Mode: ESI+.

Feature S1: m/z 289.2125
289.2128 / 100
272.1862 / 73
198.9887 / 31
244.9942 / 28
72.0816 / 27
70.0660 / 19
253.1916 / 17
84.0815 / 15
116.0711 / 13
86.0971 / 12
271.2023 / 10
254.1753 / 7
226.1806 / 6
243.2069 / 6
Ion formula C14H29N2O4+; adduct and structure open. tR 8.6 min.
Annotated peaks: 70.0660 C4H8N+ | 72.0816 C4H10N+ | 84.0815 C5H10N+ | 86.0971 C5H12N+ | 116.0711 C5H10NO2+ loss of C9H19NO2 | 226.1806 C13H24NO2+ loss of CH5NO2 | 243.2069 C13H27N2O2+ loss of CH2O2 | 253.1916 C14H25N2O2+ loss of 2 H2O | 254.1753 C14H24NO3+ loss of H2O + NH3 | 271.2023 C14H27N2O3+ loss of H2O | 272.1862 C14H26NO4+ loss of NH3 | 289.2128 precursor

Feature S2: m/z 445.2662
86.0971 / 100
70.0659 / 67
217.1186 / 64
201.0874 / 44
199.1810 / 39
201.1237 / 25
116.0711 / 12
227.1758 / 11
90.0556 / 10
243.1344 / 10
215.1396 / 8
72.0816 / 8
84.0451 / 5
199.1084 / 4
Likely formula C20H36N4O7 ([M+H]+, ion C20H37N4O7+). tR 8.5 min.
Annotated peaks: 70.0659 C4H8N+ | 72.0816 C4H10N+ | 84.0451 C4H6NO+ | 86.0971 C5H12N+ | 90.0556 C3H8NO2+ | 116.0711 C5H10NO2+ | 199.1084 C9H15N2O3+ | 199.1810 C11H23N2O+ | 201.0874 C8H13N2O4+ | 201.1237 C9H17N2O3+ | 215.1396 C10H19N2O3+ | 217.1186 C9H17N2O4+ | 227.1758 C12H23N2O2+ | 243.1344 C11H19N2O4+

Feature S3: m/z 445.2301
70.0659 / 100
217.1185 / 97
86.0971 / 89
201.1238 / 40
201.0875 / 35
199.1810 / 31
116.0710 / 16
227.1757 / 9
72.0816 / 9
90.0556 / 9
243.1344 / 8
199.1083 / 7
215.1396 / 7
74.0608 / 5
Likely formula C19H32N4O8 ([M+H]+, ion C19H33N4O8+). tR 8.5 min.
Annotated peaks: 70.0659 C4H8N+ | 72.0816 C4H10N+ | 74.0608 C3H8NO+ | 86.0971 C5H12N+ | 90.0556 C3H8NO2+ | 116.0710 C5H10NO2+ | 199.1083 C9H15N2O3+ | 199.1810 C11H23N2O+ | 201.0875 C8H13N2O4+ | 201.1238 C9H17N2O3+ | 215.1396 C10H19N2O3+ | 217.1185 C9H17N2O4+ | 227.1757 C12H23N2O2+ | 243.1344 C11H19N2O4+

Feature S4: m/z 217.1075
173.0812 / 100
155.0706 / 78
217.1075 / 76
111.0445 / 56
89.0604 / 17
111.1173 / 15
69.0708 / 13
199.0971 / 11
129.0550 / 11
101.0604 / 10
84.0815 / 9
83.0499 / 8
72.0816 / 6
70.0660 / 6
Ion formula C10H17O5+; adduct and structure open. tR 8.3 min.
Annotated peaks: 69.0708 C5H9+ loss of C5H8O5 | 83.0499 C5H7O+ loss of C5H10O4 | 89.0604 C4H9O2+ loss of C6H8O3 | 101.0604 C5H9O2+ loss of C5H8O3 | 111.0445 C6H7O2+ loss of C4H10O3 | 111.1173 C8H15+ loss of C2H2O5 | 129.0550 C6H9O3+ loss of C4H8O2 | 155.0706 C8H11O3+ loss of C2H6O2 | 173.0812 C8H13O4+ loss of C2H4O | 199.0971 C10H15O4+ loss of H2O | 217.1075 precursor

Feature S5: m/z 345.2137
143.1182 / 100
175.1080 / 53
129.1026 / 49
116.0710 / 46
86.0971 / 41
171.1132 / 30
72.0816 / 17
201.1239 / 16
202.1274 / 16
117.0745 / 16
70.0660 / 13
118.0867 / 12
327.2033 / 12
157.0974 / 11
Likely formula C15H28N4O5 ([M+H]+, ion C15H29N4O5+). tR 8.7 min.
Annotated peaks: 70.0660 C4H8N+ | 72.0816 C4H10N+ | 86.0971 C5H12N+ | 116.0710 C5H10NO2+ | 118.0867 C5H12NO2+ | 129.1026 C6H13N2O+ | 143.1182 C7H15N2O+ | 157.0974 C7H13N2O2+ loss of C8H16N2O3 | 171.1132 C8H15N2O2+ loss of C7H14N2O3 | 175.1080 C7H15N2O3+ loss of C8H14N2O2 | 201.1239 C9H17N2O3+ loss of C6H12N2O2 | 327.2033 C15H27N4O4+ loss of H2O
Structure candidates for C15H28N4O5 [M+H]+, most likely first: CCC(C)C(NC(=O)CN)C(=O)NCC(=O)NC(C(=O)O)C(C)C (in silico) 6% | CC(C)CC(NC(=O)CN)C(=O)NCC(=O)NC(C(=O)O)C(C)C (in silico) 6% | none of these 88%

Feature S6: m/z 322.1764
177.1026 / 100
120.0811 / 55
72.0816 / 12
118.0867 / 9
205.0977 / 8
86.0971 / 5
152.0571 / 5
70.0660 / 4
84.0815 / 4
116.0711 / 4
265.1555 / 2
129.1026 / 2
Likely formula C16H23N3O4 ([M+H]+, ion C16H24N3O4+). Likely class: Carboxylic acids and derivatives. tR 8.8 min.
Annotated peaks: 70.0660 C4H8N+ | 72.0816 C4H10N+ | 84.0815 C5H10N+ | 86.0971 C5H12N+ | 118.0867 C5H12NO2+ | 120.0811 C8H10N+ | 177.1026 C10H13N2O+ loss of C6H11NO3 | 205.0977 C11H13N2O2+ loss of C5H11NO2
Structure candidates for C16H23N3O4 [M+H]+, most likely first: Gly-Phe-Val, CC(C)C(NC(=O)C(Cc1ccccc1)NC(=O)CN)C(=O)O 58% | none of these 42%

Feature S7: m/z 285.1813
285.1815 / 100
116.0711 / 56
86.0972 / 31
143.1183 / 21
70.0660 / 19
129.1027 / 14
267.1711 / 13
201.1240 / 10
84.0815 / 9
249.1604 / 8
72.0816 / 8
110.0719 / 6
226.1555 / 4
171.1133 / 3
Tentative composition C14H25N2O4+. tR 8.1 min.
Annotated peaks: 70.0660 C4H8N+ | 72.0816 C4H10N+ | 84.0815 C5H10N+ | 86.0972 C5H12N+ loss of C9H13NO4 | 116.0711 C5H10NO2+ loss of C9H15NO2 | 129.1027 C6H13N2O+ loss of C8H12O3 | 143.1183 C7H15N2O+ loss of C7H10O3 | 171.1133 C8H15N2O2+ loss of C6H10O2 | 201.1240 C9H17N2O3+ loss of C5H8O | 249.1604 C14H21N2O2+ loss of 2 H2O | 267.1711 C14H23N2O3+ loss of H2O | 285.1815 precursor

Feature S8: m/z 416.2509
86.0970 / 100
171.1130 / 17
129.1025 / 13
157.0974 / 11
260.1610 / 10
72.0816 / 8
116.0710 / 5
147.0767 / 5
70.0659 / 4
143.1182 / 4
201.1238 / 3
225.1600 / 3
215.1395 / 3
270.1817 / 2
Likely formula C18H33N5O6 ([M+H]+, ion C18H34N5O6+). Likely class: Polypeptides. tR 8.3 min.
Annotated peaks: 72.0816 C4H10N+ | 86.0970 C5H12N+ | 116.0710 C5H10NO2+ | 129.1025 C6H13N2O+ | 147.0767 C5H11N2O3+ | 157.0974 C7H13N2O2+ | 171.1130 C8H15N2O2+ | 260.1610 C11H22N3O4+ loss of C7H12N2O2

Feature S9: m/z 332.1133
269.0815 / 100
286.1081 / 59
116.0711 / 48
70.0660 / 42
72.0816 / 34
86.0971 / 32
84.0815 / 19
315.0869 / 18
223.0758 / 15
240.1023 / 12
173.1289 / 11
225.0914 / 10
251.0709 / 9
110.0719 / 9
Likely formula C17H17NO6 ([M+H]+, ion C17H18NO6+). tR 8.6 min.
Annotated peaks: 70.0660 C4H8N+ | 72.0816 C4H10N+ | 84.0815 C5H10N+ | 86.0971 C5H12N+ | 116.0711 C5H10NO2+ | 223.0758 C15H11O2+ loss of C2H7NO4 | 225.0914 C15H13O2+ loss of C2H5NO4 | 240.1023 C15H14NO2+ loss of C2H4O4 | 251.0709 C16H11O3+ loss of CH7NO3 | 269.0815 C16H13O4+ loss of CH5NO2 | 286.1081 C16H16NO4+ loss of CH2O2 | 315.0869 C17H15O6+ loss of NH3
Structure candidates for C17H17NO6 [M+H]+, most likely first: NC(Cc1ccc(O)c(-c2cc(CC(=O)O)ccc2O)c1)C(=O)O (in silico) 15% | none of these 85%

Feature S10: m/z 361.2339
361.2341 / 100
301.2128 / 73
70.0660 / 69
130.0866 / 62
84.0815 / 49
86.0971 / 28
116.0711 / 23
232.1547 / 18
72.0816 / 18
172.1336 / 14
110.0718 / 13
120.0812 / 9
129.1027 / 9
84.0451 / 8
Likely formula C17H32N2O6 ([M+H]+, ion C17H33N2O6+). tR 8.1 min.
Annotated peaks: 70.0660 C4H8N+ | 72.0816 C4H10N+ | 84.0451 C4H6NO+ | 84.0815 C5H10N+ | 86.0971 C5H12N+ | 116.0711 C5H10NO2+ | 120.0812 C8H10N+ | 129.1027 C6H13N2O+ | 130.0866 C6H12NO2+ | 172.1336 C9H18NO2+ loss of C8H15NO4 | 232.1547 C11H22NO4+ loss of C6H11NO2 | 301.2128 C15H29N2O4+ loss of C2H4O2 | 361.2341 precursor

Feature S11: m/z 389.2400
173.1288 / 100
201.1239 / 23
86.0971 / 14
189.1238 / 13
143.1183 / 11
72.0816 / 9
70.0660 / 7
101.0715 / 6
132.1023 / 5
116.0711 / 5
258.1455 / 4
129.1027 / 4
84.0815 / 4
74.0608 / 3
Likely formula C17H32N4O6 ([M+H]+, ion C17H33N4O6+). tR 8.6 min.
Annotated peaks: 70.0660 C4H8N+ | 72.0816 C4H10N+ | 86.0971 C5H12N+ | 101.0715 C4H9N2O+ | 116.0711 C5H10NO2+ | 132.1023 C6H14NO2+ | 143.1183 C7H15N2O+ | 173.1288 C8H17N2O2+ | 189.1238 C8H17N2O3+ | 201.1239 C9H17N2O3+ loss of C8H16N2O3 | 258.1455 C11H20N3O4+ loss of C6H13NO2

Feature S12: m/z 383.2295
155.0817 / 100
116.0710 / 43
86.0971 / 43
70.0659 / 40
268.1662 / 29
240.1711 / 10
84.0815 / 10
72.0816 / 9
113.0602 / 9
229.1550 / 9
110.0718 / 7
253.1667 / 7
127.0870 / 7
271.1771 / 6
Likely formula C18H30N4O5 ([M+H]+, ion C18H31N4O5+). tR 8.7 min.
Annotated peaks: 70.0659 C4H8N+ | 72.0816 C4H10N+ | 84.0815 C5H10N+ | 86.0971 C5H12N+ | 110.0718 C5H8N3+ | 113.0602 C6H9O2+ | 116.0710 C5H10NO2+ | 127.0870 C6H11N2O+ | 155.0817 C7H11N2O2+ | 229.1550 C11H21N2O3+ loss of C7H10N2O2 | 240.1711 C12H22N3O2+ loss of C6H9NO3 | 253.1667 C12H21N4O2+ loss of C6H10O3 | 268.1662 C13H22N3O3+ loss of C5H9NO2 | 271.1771 C12H23N4O3+ loss of C6H8O2

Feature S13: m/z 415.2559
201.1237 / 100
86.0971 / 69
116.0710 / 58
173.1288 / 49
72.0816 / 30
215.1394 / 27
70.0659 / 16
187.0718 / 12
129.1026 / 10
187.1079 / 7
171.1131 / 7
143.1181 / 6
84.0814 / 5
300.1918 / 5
Likely formula C19H34N4O6 ([M+H]+, ion C19H35N4O6+). tR 8.3 min.
Annotated peaks: 70.0659 C4H8N+ | 72.0816 C4H10N+ | 84.0814 C5H10N+ | 86.0971 C5H12N+ | 116.0710 C5H10NO2+ | 129.1026 C6H13N2O+ | 143.1181 C7H15N2O+ | 171.1131 C8H15N2O2+ | 173.1288 C8H17N2O2+ | 187.0718 C7H11N2O4+ | 187.1079 C8H15N2O3+ | 201.1237 C9H17N2O3+ | 215.1394 C10H19N2O3+ | 300.1918 C14H26N3O4+ loss of C5H9NO2

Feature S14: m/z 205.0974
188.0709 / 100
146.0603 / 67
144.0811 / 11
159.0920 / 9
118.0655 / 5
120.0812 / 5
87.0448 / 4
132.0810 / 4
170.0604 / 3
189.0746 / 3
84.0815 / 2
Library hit: Tryptophan; C11H12N2O2; [M+H]+; NC(Cc1c[nH]c2ccccc12)C(=O)O. Ambiguous: O=C(O)CNCc1c[nH]c2ccccc12 fits too. tR 8.8 min.
Annotated peaks: 118.0655 C8H8N+ loss of C3H5NO2 | 132.0810 C9H10N+ loss of C2H3NO2 | 144.0811 C10H10N+ loss of CH3NO2 | 146.0603 C9H8NO+ loss of C2H5NO | 159.0920 C10H11N2+ loss of CH2O2 | 170.0604 C11H8NO+ loss of H2O + NH3 | 188.0709 C11H10NO2+ loss of NH3

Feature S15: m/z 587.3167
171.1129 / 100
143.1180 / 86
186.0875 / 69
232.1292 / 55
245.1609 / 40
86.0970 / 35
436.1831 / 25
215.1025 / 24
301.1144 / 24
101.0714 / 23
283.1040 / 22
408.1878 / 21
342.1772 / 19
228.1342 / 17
Likely formula C24H42N8O9 ([M+H]+, ion C24H43N8O9+). Likely class: Carboxylic acids and derivatives. tR 8.2 min.
Annotated peaks: 86.0970 C5H12N+ | 101.0714 C4H9N2O+ | 143.1180 C7H15N2O+ | 171.1129 C8H15N2O2+ | 186.0875 C7H12N3O3+ | 215.1025 C7H13N5O3+•

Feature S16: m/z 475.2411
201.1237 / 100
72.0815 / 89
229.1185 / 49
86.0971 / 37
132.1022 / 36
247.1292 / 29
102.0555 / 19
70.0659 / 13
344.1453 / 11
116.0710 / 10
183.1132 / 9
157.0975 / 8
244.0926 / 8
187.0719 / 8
Likely formula C20H34N4O9 ([M+H]+, ion C20H35N4O9+). tR 8.4 min.
Annotated peaks: 70.0659 C4H8N+ | 72.0815 C4H10N+ | 86.0971 C5H12N+ | 102.0555 C4H8NO2+ | 116.0710 C5H10NO2+ | 132.1022 C6H14NO2+ | 157.0975 C7H13N2O2+ | 183.1132 C9H15N2O2+ | 187.0719 C7H11N2O4+ | 201.1237 C9H17N2O3+ | 229.1185 C10H17N2O4+ | 247.1292 C10H19N2O5+ | 344.1453 C14H22N3O7+ loss of C6H13NO2

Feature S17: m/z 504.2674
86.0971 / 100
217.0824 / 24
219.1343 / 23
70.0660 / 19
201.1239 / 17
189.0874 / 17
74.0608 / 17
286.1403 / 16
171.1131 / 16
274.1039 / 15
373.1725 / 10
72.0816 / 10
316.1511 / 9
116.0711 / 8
Likely formula C21H37N5O9 ([M+H]+, ion C21H38N5O9+). tR 8.1 min.
Annotated peaks: 70.0660 C4H8N+ | 72.0816 C4H10N+ | 74.0608 C3H8NO+ | 86.0971 C5H12N+ | 116.0711 C5H10NO2+ | 171.1131 C8H15N2O2+ | 189.0874 C7H13N2O4+ | 201.1239 C9H17N2O3+ | 217.0824 C8H13N2O5+ | 219.1343 C9H19N2O4+ | 274.1039 C10H16N3O6+ | 286.1403 C12H20N3O5+ | 316.1511 C13H22N3O6+ loss of C8H16N2O3 | 373.1725 C15H25N4O7+ loss of C6H13NO2

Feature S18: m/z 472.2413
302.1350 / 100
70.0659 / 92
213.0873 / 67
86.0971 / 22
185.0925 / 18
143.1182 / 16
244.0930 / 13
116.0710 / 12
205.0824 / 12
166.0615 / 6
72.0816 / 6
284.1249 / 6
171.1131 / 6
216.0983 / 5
Likely formula C20H33N5O8 ([M+H]+, ion C20H34N5O8+). Likely class: Polypeptides. tR 8.4 min.
Annotated peaks: 70.0659 C4H8N+ | 72.0816 C4H10N+ | 86.0971 C5H12N+ | 116.0710 C5H10NO2+ | 143.1182 C7H15N2O+ | 166.0615 C7H8N3O2+ | 171.1131 C8H15N2O2+ | 185.0925 C8H13N2O3+ | 205.0824 C7H13N2O5+ | 213.0873 C9H13N2O4+ | 216.0983 C8H14N3O4+ | 244.0930 C9H14N3O5+ | 284.1249 C12H18N3O5+ loss of C8H16N2O3 | 302.1350 C12H20N3O6+ loss of C8H14N2O2

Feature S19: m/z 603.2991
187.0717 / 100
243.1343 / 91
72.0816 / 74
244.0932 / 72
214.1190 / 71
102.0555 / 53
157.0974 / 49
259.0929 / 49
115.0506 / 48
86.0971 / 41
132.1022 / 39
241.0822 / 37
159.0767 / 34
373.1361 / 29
Likely formula C25H42N6O11 ([M+H]+, ion C25H43N6O11+). tR 8.6 min.
Annotated peaks: 72.0816 C4H10N+ | 86.0971 C5H12N+ | 102.0555 C4H8NO2+ | 115.0506 C4H7N2O2+ | 132.1022 C6H14NO2+ | 157.0974 C7H13N2O2+ | 159.0767 C6H11N2O3+ | 187.0717 C7H11N2O4+ | 214.1190 C9H16N3O3+ | 241.0822 C10H13N2O5+ | 243.1343 C11H19N2O4+ | 244.0932 C9H14N3O5+ | 259.0929 C10H15N2O6+ | 373.1361 C14H21N4O8+

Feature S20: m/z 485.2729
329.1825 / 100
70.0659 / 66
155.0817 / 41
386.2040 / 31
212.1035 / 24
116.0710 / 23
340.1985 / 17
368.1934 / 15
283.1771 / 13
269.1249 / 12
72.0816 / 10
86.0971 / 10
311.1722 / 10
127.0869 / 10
Likely formula C21H36N6O7 ([M+H]+, ion C21H37N6O7+). tR 8.1 min.
Annotated peaks: 70.0659 C4H8N+ | 72.0816 C4H10N+ | 86.0971 C5H12N+ | 116.0710 C5H10NO2+ | 127.0869 C6H11N2O+ | 155.0817 C7H11N2O2+ | 212.1035 C9H14N3O3+ | 269.1249 C11H17N4O4+ | 311.1722 C14H23N4O4+ loss of C7H14N2O3 | 329.1825 C14H25N4O5+ loss of C7H12N2O2 | 340.1985 C15H26N5O4+ loss of C6H11NO3 | 368.1934 C16H26N5O5+ loss of C5H11NO2 | 386.2040 C16H28N5O6+ loss of C5H9NO

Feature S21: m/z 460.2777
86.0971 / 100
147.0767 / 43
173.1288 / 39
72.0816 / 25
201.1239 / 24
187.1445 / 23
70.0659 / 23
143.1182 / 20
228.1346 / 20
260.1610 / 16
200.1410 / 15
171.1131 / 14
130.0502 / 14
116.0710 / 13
Likely formula C20H37N5O7 ([M+H]+, ion C20H38N5O7+). tR 8.7 min.
Annotated peaks: 70.0659 C4H8N+ | 72.0816 C4H10N+ | 86.0971 C5H12N+ | 116.0710 C5H10NO2+ | 130.0502 C5H8NO3+ | 143.1182 C7H15N2O+ | 147.0767 C5H11N2O3+ | 171.1131 C8H15N2O2+ | 173.1288 C8H17N2O2+ | 187.1445 C9H19N2O2+ | 200.1410 C9H18N3O2+ | 201.1239 C9H17N2O3+ | 228.1346 C10H18N3O3+ | 260.1610 C11H22N3O4+

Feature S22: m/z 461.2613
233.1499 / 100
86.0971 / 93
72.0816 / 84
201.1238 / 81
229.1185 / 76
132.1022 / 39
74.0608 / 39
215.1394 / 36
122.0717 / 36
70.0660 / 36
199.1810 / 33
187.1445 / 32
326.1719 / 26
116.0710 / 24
Likely formula C20H36N4O8 ([M+H]+, ion C20H37N4O8+). tR 8.3 min.
Annotated peaks: 70.0660 C4H8N+ | 72.0816 C4H10N+ | 74.0608 C3H8NO+ | 86.0971 C5H12N+ | 116.0710 C5H10NO2+ | 122.0717 C6H8N3+ | 132.1022 C6H14NO2+ | 187.1445 C9H19N2O2+ | 199.1810 C11H23N2O+ | 201.1238 C9H17N2O3+ | 215.1394 C10H19N2O3+ | 229.1185 C10H17N2O4+ | 233.1499 C10H21N2O4+ | 326.1719 C15H24N3O5+ loss of C5H13NO3

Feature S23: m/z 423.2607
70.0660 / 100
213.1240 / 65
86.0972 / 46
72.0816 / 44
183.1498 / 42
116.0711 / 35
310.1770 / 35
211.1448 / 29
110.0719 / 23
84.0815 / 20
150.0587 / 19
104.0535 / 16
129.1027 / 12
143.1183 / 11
Likely formula C21H34N4O5 ([M+H]+, ion C21H35N4O5+). tR 8.1 min.
Annotated peaks: 70.0660 C4H8N+ | 72.0816 C4H10N+ | 84.0815 C5H10N+ | 86.0972 C5H12N+ | 110.0719 C5H8N3+ | 116.0711 C5H10NO2+ | 129.1027 C6H13N2O+ | 143.1183 C7H15N2O+ | 183.1498 C10H19N2O+ | 211.1448 C11H19N2O2+ | 213.1240 C10H17N2O3+ | 310.1770 C15H24N3O4+ loss of C6H11NO
Structure candidates for C21H34N4O5 [M+H]+, most likely first: CC(C)CC(N)C(=O)N1CCCC1C(=O)N1CCCC1C(=O)N1CCCC1C(=O)O (in silico) 12% | CCC(C)C(N)C(=O)N1CCCC1C(=O)N1CCCC1C(=O)N1CCCC1C(=O)O (in silico) 9% | none of these 79%

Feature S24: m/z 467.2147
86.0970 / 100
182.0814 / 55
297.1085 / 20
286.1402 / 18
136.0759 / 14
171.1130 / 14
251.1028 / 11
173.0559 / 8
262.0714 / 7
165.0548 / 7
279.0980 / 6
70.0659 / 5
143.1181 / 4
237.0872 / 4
Likely formula C21H30N4O8 ([M+H]+, ion C21H31N4O8+). tR 8.2 min.
Annotated peaks: 70.0659 C4H8N+ | 86.0970 C5H12N+ | 136.0759 C8H10NO+ | 143.1181 C7H15N2O+ | 165.0548 C9H9O3+ | 171.1130 C8H15N2O2+ | 173.0559 C6H9N2O4+ | 182.0814 C9H12NO3+ | 237.0872 C11H13N2O4+ | 251.1028 C12H15N2O4+ | 262.0714 C13H12NO5+ | 279.0980 C13H15N2O5+ loss of C8H16N2O3 | 286.1402 C12H20N3O5+ loss of C9H11NO3 | 297.1085 C13H17N2O6+ loss of C8H14N2O2
Structure candidates for C21H30N4O8 [M+H]+, most likely first: CCC(C)C(N)C(=O)NCC(=O)NC(CC(=O)O)C(=O)NC(Cc1ccc(O)cc1)C(=O)O (in silico) 17% | none of these 83%

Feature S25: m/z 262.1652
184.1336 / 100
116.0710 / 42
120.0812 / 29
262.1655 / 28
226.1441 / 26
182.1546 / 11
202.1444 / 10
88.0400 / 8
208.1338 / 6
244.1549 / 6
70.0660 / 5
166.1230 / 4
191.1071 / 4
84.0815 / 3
Ion formula C12H24NO5+; adduct and structure open. tR 8.6 min.
Annotated peaks: 70.0660 C4H8N+ loss of C8H16O5 | 88.0400 C3H6NO2+ loss of C9H18O3 | 116.0710 C5H10NO2+ loss of C7H14O3 | 120.0812 C8H10N+ loss of C4H14O5 | 166.1230 C10H16NO+ loss of C2H8O4 | 182.1546 C11H20NO+ loss of CH4O4 | 184.1336 C10H18NO2+ loss of C2H6O3 | 191.1071 C12H15O2+ loss of H9NO3 | 202.1444 C10H20NO3+ loss of C2H4O2 | 208.1338 C12H18NO2+ loss of 3 H2O | 226.1441 C12H20NO3+ loss of 2 H2O | 244.1549 C12H22NO4+ loss of H2O | 262.1655 precursor

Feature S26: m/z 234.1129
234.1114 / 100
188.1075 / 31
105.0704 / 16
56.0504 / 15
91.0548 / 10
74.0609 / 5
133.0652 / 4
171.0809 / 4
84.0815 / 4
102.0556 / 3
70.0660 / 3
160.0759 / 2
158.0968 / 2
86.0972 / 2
No annotation. tR 8.3 min.

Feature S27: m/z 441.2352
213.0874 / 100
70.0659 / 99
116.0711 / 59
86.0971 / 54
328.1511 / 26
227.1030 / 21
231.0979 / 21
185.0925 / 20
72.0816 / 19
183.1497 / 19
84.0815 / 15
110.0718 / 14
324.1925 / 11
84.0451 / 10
Likely formula C20H32N4O7 ([M+H]+, ion C20H33N4O7+). tR 8.1 min.
Annotated peaks: 70.0659 C4H8N+ | 72.0816 C4H10N+ | 84.0451 C4H6NO+ | 84.0815 C5H10N+ | 86.0971 C5H12N+ | 110.0718 C5H8N3+ | 116.0711 C5H10NO2+ | 183.1497 C10H19N2O+ | 185.0925 C8H13N2O3+ | 213.0874 C9H13N2O4+ | 227.1030 C10H15N2O4+ | 231.0979 C9H15N2O5+ | 324.1925 C16H26N3O4+ loss of C4H7NO3 | 328.1511 C14H22N3O6+ loss of C6H11NO

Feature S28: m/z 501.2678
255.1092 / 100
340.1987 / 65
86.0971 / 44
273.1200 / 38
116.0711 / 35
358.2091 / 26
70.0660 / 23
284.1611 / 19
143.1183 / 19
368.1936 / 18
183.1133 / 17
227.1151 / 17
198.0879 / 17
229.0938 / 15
Likely formula C21H36N6O8 ([M+H]+, ion C21H37N6O8+). tR 8.4 min.
Annotated peaks: 70.0660 C4H8N+ | 86.0971 C5H12N+ | 116.0711 C5H10NO2+ | 143.1183 C7H15N2O+ | 183.1133 C9H15N2O2+ | 198.0879 C8H12N3O3+ | 227.1151 C9H15N4O3+ | 273.1200 C10H17N4O5+ | 284.1611 C13H22N3O4+ | 358.2091 C15H28N5O5+ loss of C6H9NO3 | 368.1936 C16H26N5O5+ loss of C5H11NO3

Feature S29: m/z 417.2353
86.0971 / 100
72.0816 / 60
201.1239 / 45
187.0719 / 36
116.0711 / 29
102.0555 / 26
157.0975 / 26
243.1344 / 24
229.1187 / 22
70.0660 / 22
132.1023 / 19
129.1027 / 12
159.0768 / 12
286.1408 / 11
Likely formula C18H32N4O7 ([M+H]+, ion C18H33N4O7+). Likely class: Polypeptides. tR 8.4 min.
Annotated peaks: 70.0660 C4H8N+ | 72.0816 C4H10N+ | 86.0971 C5H12N+ | 102.0555 C4H8NO2+ | 116.0711 C5H10NO2+ | 129.1027 C6H13N2O+ | 132.1023 C6H14NO2+ | 157.0975 C7H13N2O2+ | 159.0768 C6H11N2O3+ | 187.0719 C7H11N2O4+ | 201.1239 C9H17N2O3+ | 229.1187 C10H17N2O4+ loss of C8H16N2O3 | 243.1344 C11H19N2O4+ loss of C7H14N2O3 | 286.1408 C12H20N3O5+ loss of C6H13NO2

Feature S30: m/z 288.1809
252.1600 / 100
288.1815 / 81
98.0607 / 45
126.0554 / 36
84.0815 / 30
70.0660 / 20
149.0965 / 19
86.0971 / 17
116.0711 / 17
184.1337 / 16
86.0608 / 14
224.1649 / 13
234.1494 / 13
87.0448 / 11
Likely formula C14H25NO5 ([M+H]+, ion C14H26NO5+). tR 8.8 min.
Annotated peaks: 70.0660 C4H8N+ | 84.0815 C5H10N+ | 86.0608 C4H8NO+ | 86.0971 C5H12N+ | 87.0448 C4H7O2+ | 98.0607 C5H8NO+ loss of C9H18O4 | 116.0711 C5H10NO2+ loss of C9H16O3 | 126.0554 C6H8NO2+ loss of C8H18O3 | 149.0965 C10H13O+ loss of C4H13NO4 | 184.1337 C10H18NO2+ loss of C4H8O3 | 224.1649 C13H22NO2+ loss of CH2O2 + H2O | 234.1494 C14H20NO2+ loss of 3 H2O | 252.1600 C14H22NO3+ loss of 2 H2O | 288.1815 precursor

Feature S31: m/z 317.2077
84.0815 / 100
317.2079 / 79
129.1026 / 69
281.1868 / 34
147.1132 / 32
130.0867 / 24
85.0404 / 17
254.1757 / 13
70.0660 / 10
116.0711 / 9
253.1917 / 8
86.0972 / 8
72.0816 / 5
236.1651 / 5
Likely formula C15H28N2O5 ([M+H]+, ion C15H29N2O5+). Likely class: Carboxylic acids and derivatives. tR 8.6 min.
Annotated peaks: 70.0660 C4H8N+ | 72.0816 C4H10N+ | 84.0815 C5H10N+ | 85.0404 C3H5N2O+ | 86.0972 C5H12N+ | 116.0711 C5H10NO2+ | 129.1026 C6H13N2O+ loss of C9H16O4 | 130.0867 C6H12NO2+ loss of C9H17NO3 | 147.1132 C6H15N2O2+ loss of C9H14O3 | 236.1651 C14H22NO2+ loss of CH7NO3 | 253.1917 C14H25N2O2+ loss of CH2O2 + H2O | 254.1757 C14H24NO3+ loss of CH5NO2 | 281.1868 C15H25N2O3+ loss of 2 H2O | 317.2079 precursor
Structure candidates for C15H28N2O5 [M+H]+, most likely first: 9-[[(1S)-5-amino-1-carboxypentyl]amino]-9-oxononanoic acid, NCCCCC(NC(=O)CCCCCCCC(=O)O)C(=O)O (in silico) 13% | 9-[[(5S)-5-amino-5-carboxypentyl]amino]-9-oxononanoic acid, NC(CCCCNC(=O)CCCCCCCC(=O)O)C(=O)O 8% | none of these 79%

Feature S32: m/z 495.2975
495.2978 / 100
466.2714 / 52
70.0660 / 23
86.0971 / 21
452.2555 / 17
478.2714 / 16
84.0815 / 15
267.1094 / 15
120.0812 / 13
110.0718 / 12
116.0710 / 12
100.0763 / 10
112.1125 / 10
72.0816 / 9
Likely formula C28H38N4O4 ([M+H]+, ion C28H39N4O4+). tR 8.6 min.
Annotated peaks: 70.0660 C4H8N+ | 72.0816 C4H10N+ | 84.0815 C5H10N+ | 86.0971 C5H12N+ | 100.0763 C5H10NO+ | 110.0718 C5H8N3+ | 112.1125 C7H14N+ | 116.0710 C5H10NO2+ | 120.0812 C8H10N+ | 267.1094 C11H15N4O4+ | 452.2555 C26H34N3O4+ loss of C2H5N | 466.2714 C27H36N3O4+ loss of CH3N | 478.2714 C28H36N3O4+ loss of NH3 | 495.2978 precursor
Structure candidates for C28H38N4O4 [M+H]+, most likely first: O=C1CC2NCCCNCCCCN(CCCN1)C(=O)CCc1ccc(O)c(c1)Oc1ccc2cc1 (in silico) 11% | O=C1CC(c2ccc(O)cc2)NCCCNCCCCN(C(=O)C=Cc2ccc(O)cc2)CCCN1 4% | O=C1CC2NCCCNCCCCN(CCCN1)C(=O)C(Cc1ccc(O)cc1)c1cc2ccc1O (in silico) 3% | none of these 82%

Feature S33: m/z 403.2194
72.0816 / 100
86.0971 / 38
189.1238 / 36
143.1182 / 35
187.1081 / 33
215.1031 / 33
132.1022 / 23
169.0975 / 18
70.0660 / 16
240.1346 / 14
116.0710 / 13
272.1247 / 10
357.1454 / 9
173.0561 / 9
Likely formula C17H30N4O7 ([M+H]+, ion C17H31N4O7+). Likely class: Polypeptides. tR 8.5 min.
Annotated peaks: 70.0660 C4H8N+ | 72.0816 C4H10N+ | 86.0971 C5H12N+ | 116.0710 C5H10NO2+ | 132.1022 C6H14NO2+ | 143.1182 C7H15N2O+ | 169.0975 C8H13N2O2+ | 173.0561 C6H9N2O4+ | 187.1081 C8H15N2O3+ | 189.1238 C8H17N2O3+ | 215.1031 C9H15N2O4+ loss of C8H16N2O3 | 240.1346 C11H18N3O3+ loss of C6H13NO4 | 272.1247 C11H18N3O5+ loss of C6H13NO2

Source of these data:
Organism or sample type: Mus musculus
Acquired on: Q-Exactive
Study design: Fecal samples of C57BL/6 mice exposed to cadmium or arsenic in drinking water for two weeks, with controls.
Method: nanoLC Q-Exactive positive DDA
Medium: drinking water
Strain: C57BL/6
Time: 2 weeks exposure
Material: feces
Title: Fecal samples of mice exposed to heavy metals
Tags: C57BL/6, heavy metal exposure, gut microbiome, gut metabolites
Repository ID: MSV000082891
